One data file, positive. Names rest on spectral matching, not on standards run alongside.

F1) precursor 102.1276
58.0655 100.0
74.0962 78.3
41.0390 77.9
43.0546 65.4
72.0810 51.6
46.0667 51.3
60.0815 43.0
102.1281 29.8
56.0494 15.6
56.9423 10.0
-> Ion formula C6H16N+; adduct and structure open. Likely class: Organonitrogen compounds. (p = 0.99). Retention 62.1 min.
Assigned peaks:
- 102.1281 precursor
- 74.0962 C4H12N+ (loss of C2H4)
- 72.0810 C4H10N+ (loss of C2H6)
- 60.0815 C3H10N+ (loss of C3H6)
- 58.0655 C3H8N+ (loss of C3H8)
- 43.0546 C3H7+ (loss of C3H9N)
- 41.0390 C3H5+ (loss of C3H11N)

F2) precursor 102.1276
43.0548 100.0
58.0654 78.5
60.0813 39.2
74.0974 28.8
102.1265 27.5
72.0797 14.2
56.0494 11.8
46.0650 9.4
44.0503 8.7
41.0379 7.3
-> Ion formula C6H16N+; adduct and structure open. Likely class: Organonitrogen compounds. (p = 0.99). Retention 62.1 min.
Assigned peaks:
- 102.1265 precursor
- 74.0974 C4H12N+ (loss of C2H4)
- 72.0797 C4H10N+ (loss of C2H6)
- 60.0813 C3H10N+ (loss of C3H6)
- 58.0654 C3H8N+ (loss of C3H8)
- 46.0650 C2H8N+ (loss of C4H8)
- 44.0503 C2H6N+ (loss of C4H10)
- 43.0548 C3H7+ (loss of C3H9N)
- 41.0379 C3H5+ (loss of C3H11N)

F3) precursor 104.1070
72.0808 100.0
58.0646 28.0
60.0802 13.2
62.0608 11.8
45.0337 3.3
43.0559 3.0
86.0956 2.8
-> Ion formula C5H14NO+; adduct and structure open. Likely class: Organonitrogen compounds. (p = 0.92). Retention 62.0 min.
Assigned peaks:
- 72.0808 C4H10N+ (loss of CH4O)
- 62.0608 C2H8NO+ (loss of C3H6)
- 60.0802 C3H10N+ (loss of C2H4O)
- 58.0646 C3H8N+ (loss of C2H6O)

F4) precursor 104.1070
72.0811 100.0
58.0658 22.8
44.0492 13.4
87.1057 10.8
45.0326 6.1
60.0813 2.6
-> Ion formula C5H14NO+; adduct and structure open. Likely class: Organonitrogen compounds. (p = 0.92). Retention 62.0 min.
Assigned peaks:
- 72.0811 C4H10N+ (loss of CH4O)
- 58.0658 C3H8N+ (loss of C2H6O)
- 45.0326 C2H5O+ (loss of C3H9N)
- 44.0492 C2H6N+ (loss of C3H8O)

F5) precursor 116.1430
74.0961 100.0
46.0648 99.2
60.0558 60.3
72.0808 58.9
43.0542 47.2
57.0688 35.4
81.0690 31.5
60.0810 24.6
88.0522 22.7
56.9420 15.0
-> Ion C7H18N+, likely [M+H]+ of C7H17N; structure open. Likely class: Organonitrogen compounds. (p = 0.97). Retention 62.3 min.
Ranked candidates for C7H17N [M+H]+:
- Tuaminoheptane, CCCCCC(C)N: 0.36
- N,2,2-trimethylbutan-1-amine, CCC(C)(C)CNC: 0.07
- 2-ethyl-3-methylbutan-1-amine, CCC(CN)C(C)C: 0.05
- other: 0.52
Assigned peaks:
- 74.0961 C4H12N+ (loss of C3H6)
- 72.0808 C4H10N+ (loss of C3H8)
- 60.0810 C3H10N+ (loss of C4H8)
- 57.0688 C4H9+ (loss of C3H9N)
- 46.0648 C2H8N+ (loss of C5H10)
- 43.0542 C3H7+ (loss of C4H11N)

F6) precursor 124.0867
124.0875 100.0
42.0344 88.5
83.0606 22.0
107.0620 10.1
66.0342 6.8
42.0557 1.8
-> Ion formula C6H10N3+; adduct and structure open. (p = 1.00). Retention 62.5 min.
Assigned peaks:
- 124.0875 precursor
- 83.0606 C4H7N2+ (loss of C2H3N)
- 66.0342 C4H4N+ (loss of C2H6N2)
- 42.0344 C2H4N+ (loss of C4H6N2)

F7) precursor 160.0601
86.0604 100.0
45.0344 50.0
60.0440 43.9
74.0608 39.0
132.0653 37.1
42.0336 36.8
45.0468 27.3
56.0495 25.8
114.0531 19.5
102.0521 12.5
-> Ion formula C6H10NO4+; adduct and structure open. Likely class: Carboxylic acids and derivatives. (p = 0.99). Retention 62.5 min.
Assigned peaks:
- 132.0653 C5H10NO3+ (loss of CO)
- 86.0604 C4H8NO+ (loss of C2H2O3)
- 74.0608 C3H8NO+ (loss of C3H2O3)
- 60.0440 C2H6NO+ (loss of C4H4O3)
- 56.0495 C3H6N+ (loss of C3H4O4)
- 45.0344 C2H5O+ (loss of C4H5NO3)
- 42.0336 C2H4N+ (loss of C4H6O4)

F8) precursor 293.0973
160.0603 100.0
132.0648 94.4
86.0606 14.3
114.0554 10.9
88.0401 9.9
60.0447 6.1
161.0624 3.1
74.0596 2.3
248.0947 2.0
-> Level 2: EDTA | C10H16N2O8 | [M+H]+ | C(=O)(O)CN(CCN(CC(=O)O)CC(=O)O)CC(=O)O. Compound class: Organic acids and derivatives > Carboxylic acids and derivatives. Retention 62.5 min.
Assigned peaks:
- 160.0603 C6H10NO4+ (loss of C4H7NO4)
- 132.0648 C5H10NO3+ (loss of C5H7NO5)
- 114.0554 C5H8NO2+ (loss of C5H9NO6)
- 88.0401 C3H6NO2+
- 86.0606 C4H8NO+
- 74.0596 C3H8NO+
- 60.0447 C2H6NO+

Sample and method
Organism or sample type: Homo sapiens
Mass spectrometer: 6545 Q-TOF LC/MS
Dose: 2 uL injection
Data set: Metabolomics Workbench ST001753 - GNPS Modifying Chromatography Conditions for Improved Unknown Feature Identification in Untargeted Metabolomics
